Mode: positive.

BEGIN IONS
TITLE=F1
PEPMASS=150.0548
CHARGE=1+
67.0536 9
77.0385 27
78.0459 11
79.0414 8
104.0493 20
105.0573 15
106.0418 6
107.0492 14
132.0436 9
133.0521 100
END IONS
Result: Ion formula C8H8NO2+; adduct and structure open. Confidence 1.00. Observed at 4.0 min.
Assigned peaks: 67.0536 C5H7+ (C3HNO2 lost); 77.0385 C6H5+ (C2H3NO2 lost); 78.0459 C6H6+•; 104.0493 C7H6N+ (CH2O2 lost); 105.0573 C7H7N+•; 107.0492 C7H7O+ (HNCO lost); 132.0436 C8H6NO+ (H2O lost); 133.0521 C8H7NO+•

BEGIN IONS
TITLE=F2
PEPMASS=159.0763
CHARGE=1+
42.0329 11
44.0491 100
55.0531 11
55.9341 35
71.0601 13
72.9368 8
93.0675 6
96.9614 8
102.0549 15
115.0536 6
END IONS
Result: C6H11N2O3+; most likely C6H10N2O3 as [M+H]+. No structure assigned. Confidence 0.90. Observed at 3.9 min.
Assigned peaks: 42.0329 C2H4N+; 44.0491 C2H6N+; 55.0531 C4H7+; 71.0601 C3H7N2+ (C3H4O3 lost); 102.0549 C4H8NO2+ (C2H3NO lost)

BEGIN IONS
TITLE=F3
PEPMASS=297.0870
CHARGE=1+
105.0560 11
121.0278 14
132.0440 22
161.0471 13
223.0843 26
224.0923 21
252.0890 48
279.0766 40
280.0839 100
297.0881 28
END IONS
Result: C16H13N2O4+; most likely C16H12N2O4 as [M+H]+. No structure assigned. Confidence 0.82. Observed at 4.0 min.
Assigned peaks: 121.0278 C7H5O2+; 132.0440 C8H6NO+; 161.0471 C9H7NO2+•; 252.0890 C15H12N2O2+•; 279.0766 C16H11N2O3+ (H2O lost); 280.0839 C16H12N2O3+•; 297.0881 C16H13N2O4+ (precursor)

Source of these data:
Organism or sample type: Aspergillus section Flavi
Acquired on: Agilent Quadrupole Time-of-Flight LC/MS
Study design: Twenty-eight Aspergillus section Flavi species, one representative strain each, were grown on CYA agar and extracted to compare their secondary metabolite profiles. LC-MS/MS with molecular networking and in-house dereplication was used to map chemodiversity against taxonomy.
Medium: Czapek yeast agar (CYA)
Time: 7 days
Material: agar culture plugs
Extract: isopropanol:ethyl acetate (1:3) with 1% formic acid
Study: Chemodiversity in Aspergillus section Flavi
